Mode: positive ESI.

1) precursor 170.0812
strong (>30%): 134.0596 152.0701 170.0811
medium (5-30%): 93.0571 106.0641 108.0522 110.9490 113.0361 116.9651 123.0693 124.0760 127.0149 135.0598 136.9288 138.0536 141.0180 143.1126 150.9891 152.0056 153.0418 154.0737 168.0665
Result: Ion C8H12NO3+, likely [M+H]+ of C8H11NO3; structure open. (p = 0.90). RT 0.4 min.
Ranked candidates for C8H11NO3 [M+H]+: pyridoxine, Cc1ncc(CO)c(CO)c1O (0.25); 2,5-bis(hydroxymethyl)-4-methylpyridin-3-ol, Cc1c(CO)cnc(CO)c1O (0.07); 1-(2-hydroxyethyl)-2H-pyridine-5-carboxylic acid, O=C(O)C1=CN(CCO)CC=C1 (0.04); other (0.64)
Annotated peaks: 106.0641 = C7H8N+ (CH2O2 + H2O lost); 124.0760 = C7H10NO+ (CH2O2 lost); 134.0596 = C8H8NO+ (2 H2O lost); 138.0536 = C7H8NO2+ (CH4O lost); 152.0701 = C8H10NO2+ (H2O lost); 170.0811 = precursor

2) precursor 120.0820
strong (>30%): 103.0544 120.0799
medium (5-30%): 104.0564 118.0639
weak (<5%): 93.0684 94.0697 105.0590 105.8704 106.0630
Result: Ion formula C8H10N+; adduct and structure open. (p = 1.00). RT 0.7 min.
Annotated peaks: 93.0684 = C7H9+ (HCN lost); 103.0544 = C8H7+ (NH3 lost); 106.0630 = C7H8N+ (CH2 lost); 120.0799 = precursor

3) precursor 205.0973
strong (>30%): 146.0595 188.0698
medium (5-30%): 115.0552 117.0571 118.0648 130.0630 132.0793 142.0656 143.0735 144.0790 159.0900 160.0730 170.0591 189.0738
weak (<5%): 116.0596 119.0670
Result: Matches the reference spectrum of Tryptophan. Formula C11H12N2O2, ion [M+H]+, structure C(=O)(O)C(N)Cc1c[nH]c2ccccc12. (Organoheterocyclic compounds / Indoles and derivatives). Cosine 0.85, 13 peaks. RT 1.2 min.
Annotated peaks: 115.0552 = C9H7+ (C2H6N2O2 lost); 118.0648 = C8H8N+ (piece *c1c[nH]c2ccccc12); 130.0630 = C9H8N+ indolylmethyl (quinolinium); 132.0793 = C9H10N+ (piece *Cc1c[nH]c2ccccc12); 142.0656 = C10H8N+ (CH5NO2 lost); 144.0790 = C10H10N+ (CH3NO2 lost); 146.0595 = C9H8NO+ (C2H5NO lost); 159.0900 = C10H11N2+ tryptophan immonium; 170.0591 = C11H8NO+ (H2O + NH3 lost); 188.0698 = C11H10NO2+ (NH3 lost)

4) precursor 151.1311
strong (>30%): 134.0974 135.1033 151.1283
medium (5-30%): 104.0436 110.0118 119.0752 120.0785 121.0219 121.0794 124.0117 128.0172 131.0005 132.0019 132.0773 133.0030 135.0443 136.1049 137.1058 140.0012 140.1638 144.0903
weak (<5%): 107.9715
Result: Unknown. RT 1.8 min.

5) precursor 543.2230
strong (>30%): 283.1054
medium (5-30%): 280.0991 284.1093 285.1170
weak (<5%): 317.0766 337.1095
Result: Ion formula C28H32N4NaO6+; adduct and structure open. (p = 0.98). RT 3.0 min.

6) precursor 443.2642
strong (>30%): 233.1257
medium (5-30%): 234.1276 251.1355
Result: Ion formula C22H36N4NaO4+; adduct and structure open. (p = 0.97). RT 3.1 min.

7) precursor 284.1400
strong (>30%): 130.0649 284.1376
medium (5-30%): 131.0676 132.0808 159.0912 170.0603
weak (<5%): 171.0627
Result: Neutral formula C16H17N3O2 ([M+H]+); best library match cyclo(L-Trp-L-Pro), SMILES c1cccc2[nH]cc(CC3NC(=O)C4CCCN4C3=O)c12. (Organic acids and derivatives / Carboxylic acids and derivatives). RT 4.0 min.
Annotated peaks: 130.0649 = C9H8N+ indolylmethyl (quinolinium); 132.0808 = C9H10N+ (piece *Cc1c[nH]c2ccccc12); 159.0912 = C10H11N2+ tryptophan immonium; 170.0603 = C11H8NO+; 284.1376 = precursor

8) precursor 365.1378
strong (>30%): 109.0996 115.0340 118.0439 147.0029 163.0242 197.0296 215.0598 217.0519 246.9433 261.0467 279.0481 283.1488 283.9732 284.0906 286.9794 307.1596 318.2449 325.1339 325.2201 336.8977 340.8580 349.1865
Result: No annotation. RT 4.4 min.

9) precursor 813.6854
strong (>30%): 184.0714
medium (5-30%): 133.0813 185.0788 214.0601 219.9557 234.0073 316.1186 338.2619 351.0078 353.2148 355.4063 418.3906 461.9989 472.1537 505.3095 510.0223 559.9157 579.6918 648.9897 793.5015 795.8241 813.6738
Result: [M+H]+ of SM 42:2;O2, C47H93N2O6P (rule-based lipid annotation). RT 6.2 min.
Annotated peaks: 184.0714 = C5H15NO4P+; 355.4063 = C23H51N2+; 813.6738 = precursor

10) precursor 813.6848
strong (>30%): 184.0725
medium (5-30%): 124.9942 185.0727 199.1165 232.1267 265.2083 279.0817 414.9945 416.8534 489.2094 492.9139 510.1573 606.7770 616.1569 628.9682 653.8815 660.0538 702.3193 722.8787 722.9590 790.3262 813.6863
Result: [M+H]+ of SM 42:2;O2, C47H93N2O6P (rule-based lipid annotation). RT 8.8 min.
Annotated peaks: 184.0725 = C5H15NO4P+; 813.6863 = precursor

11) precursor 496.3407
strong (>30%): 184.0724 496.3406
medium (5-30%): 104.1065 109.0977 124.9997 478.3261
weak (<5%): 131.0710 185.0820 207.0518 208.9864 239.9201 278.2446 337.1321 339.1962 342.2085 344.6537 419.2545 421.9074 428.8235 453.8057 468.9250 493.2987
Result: Fragments are those of a lysophosphatidylcholine. Mass fits LPC 16:0, C24H50NO7P, as [M+H]+. RT 9.2 min.
Annotated peaks: 104.1065 = C5H14NO+; 124.9997 = C2H6O4P+; 131.0710 = C6H11O3+; 184.0724 = C5H15NO4P+; 185.0820 = C9H13O4+; 339.1962 = C15H32O6P+; 419.2545 = C21H40O6P+ (C3H11NO lost); 478.3261 = C24H49NO6P+ (H2O lost); 496.3406 = precursor

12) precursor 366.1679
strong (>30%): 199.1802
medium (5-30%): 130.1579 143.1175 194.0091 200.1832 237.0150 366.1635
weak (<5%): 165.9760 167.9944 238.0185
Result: Ion C18H28N3OS2+, likely [M+H]+ of C18H27N3OS2; structure open. Class: Benzothiazoles. (p = 0.96). RT 9.5 min.
Annotated peaks: 130.1579 = C8H20N+; 143.1175 = C7H15N2O+; 194.0091 = C9H8NS2+; 199.1802 = C11H23N2O+; 237.0150 = C10H9N2OS2+; 366.1635 = precursor

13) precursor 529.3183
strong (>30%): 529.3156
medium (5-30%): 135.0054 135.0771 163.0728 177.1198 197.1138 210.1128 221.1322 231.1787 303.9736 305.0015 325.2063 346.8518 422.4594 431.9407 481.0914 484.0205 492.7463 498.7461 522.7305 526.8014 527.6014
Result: Unassigned. RT 9.8 min.

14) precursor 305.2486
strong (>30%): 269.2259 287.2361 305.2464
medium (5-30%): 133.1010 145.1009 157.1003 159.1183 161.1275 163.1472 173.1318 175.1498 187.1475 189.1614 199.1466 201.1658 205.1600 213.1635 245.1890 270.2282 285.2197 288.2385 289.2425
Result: Ion formula C20H33O2+; adduct and structure open. (p = 1.00). RT 10.0 min.
Ranked candidates for C20H32O2 [M+H]+: mestanolone, CC12CCC(=O)CC1CCC1C2CCC2(C)C1CCC2(C)O (0.18); Drostanolone, CC1CC2(C)C(CCC3C4CCC(O)C4(C)CCC32)CC1=O (0.03); other (0.79)
Annotated peaks: 133.1010 = C10H13+; 145.1009 = C11H13+; 157.1003 = C12H13+; 159.1183 = C12H15+; 163.1472 = C12H19+; 173.1318 = C13H17+; 175.1498 = C13H19+; 187.1475 = C14H19+; 189.1614 = C14H21+; 205.1600 = C14H21O+; 245.1890 = C17H25O+ (C3H8O lost); 269.2259 = C20H29+ (2 H2O lost); 287.2361 = C20H31O+ (H2O lost); 305.2464 = precursor

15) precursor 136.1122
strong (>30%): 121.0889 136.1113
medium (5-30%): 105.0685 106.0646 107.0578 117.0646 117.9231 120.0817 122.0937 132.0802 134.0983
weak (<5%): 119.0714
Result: Ion formula C9H14N+; adduct and structure open. (p = 0.92). RT 10.3 min.
Annotated peaks: 105.0685 = C8H9+ (CH5N lost); 106.0646 = C7H8N+ (C2H6 lost); 120.0817 = C8H10N+ (CH4 lost); 136.1113 = precursor

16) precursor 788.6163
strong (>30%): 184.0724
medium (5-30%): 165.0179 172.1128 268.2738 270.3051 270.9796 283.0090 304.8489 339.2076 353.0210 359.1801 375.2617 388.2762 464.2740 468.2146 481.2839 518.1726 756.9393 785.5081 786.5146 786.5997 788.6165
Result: Fragments are those of a phosphatidylcholine. Mass fits PC 36:1, C44H86NO8P, as [M+H]+. RT 10.3 min.
Annotated peaks: 165.0179 = C8H5O4+; 172.1128 = C12H14N+; 184.0724 = C5H15NO4P+; 464.2740 = C22H43NO7P+; 788.6165 = precursor

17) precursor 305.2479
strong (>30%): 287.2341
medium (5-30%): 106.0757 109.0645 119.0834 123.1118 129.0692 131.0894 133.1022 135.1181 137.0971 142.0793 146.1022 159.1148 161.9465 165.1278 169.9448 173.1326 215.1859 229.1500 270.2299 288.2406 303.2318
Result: Ion formula C20H33O2+; adduct and structure open. (p = 0.99). RT 10.6 min.
Ranked candidates for C20H32O2 [M+H]+: Drostanolone, CC1CC2(C)C(CCC3C4CCC(O)C4(C)CCC32)CC1=O (0.16); other (0.84)
Annotated peaks: 109.0645 = C7H9O+; 119.0834 = C9H11+; 129.0692 = C10H9+; 133.1022 = C10H13+; 135.1181 = C10H15+; 137.0971 = C9H13O+; 159.1148 = C12H15+; 165.1278 = C11H17O+; 173.1326 = C13H17+; 287.2341 = C20H31O+ (H2O lost)

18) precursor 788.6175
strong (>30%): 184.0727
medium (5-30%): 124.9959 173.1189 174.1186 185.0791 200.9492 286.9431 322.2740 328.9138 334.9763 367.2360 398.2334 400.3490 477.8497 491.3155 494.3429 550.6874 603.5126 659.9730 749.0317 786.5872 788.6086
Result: Lipid: PC 36:1 (C44H86NO8P, [M+H]+). RT 10.9 min.
Annotated peaks: 184.0727 = C5H15NO4P+; 185.0791 = C9H13O4+; 322.2740 = C20H36NO2+; 491.3155 = C25H48O7P+; 788.6086 = precursor

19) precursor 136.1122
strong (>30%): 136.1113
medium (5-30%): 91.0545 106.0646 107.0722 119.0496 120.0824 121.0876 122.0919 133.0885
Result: Ion formula C9H14N+; adduct and structure open. (p = 1.00). RT 10.9 min.
Annotated peaks: 91.0545 = C7H7+ (C2H7N lost); 106.0646 = C7H8N+ (C2H6 lost); 120.0824 = C8H10N+ (CH4 lost); 136.1113 = precursor

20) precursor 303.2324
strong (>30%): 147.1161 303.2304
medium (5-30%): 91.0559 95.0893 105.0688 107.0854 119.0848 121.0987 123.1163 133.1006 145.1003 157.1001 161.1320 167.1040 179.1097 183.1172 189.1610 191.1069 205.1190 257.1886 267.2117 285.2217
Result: Ion formula C20H31O2+; adduct and structure open. (p = 1.00). RT 11.1 min.
Annotated peaks: 91.0559 = C7H7+; 105.0688 = C8H9+; 107.0854 = C8H11+; 119.0848 = C9H11+; 123.1163 = C9H15+; 133.1006 = C10H13+; 145.1003 = C11H13+; 147.1161 = C11H15+; 157.1001 = C12H13+; 161.1320 = C12H17+; 191.1069 = C12H15O2+; 257.1886 = C18H25O+ (C2H6O lost); 267.2117 = C20H27+ (2 H2O lost); 285.2217 = C20H29O+ (H2O lost); 303.2304 = precursor

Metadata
Source given for the study: mixed oral bacterial isolates
MS platform: maXis
Material: biofilm extract
Data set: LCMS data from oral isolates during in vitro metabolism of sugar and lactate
Keywords: oral bacteria
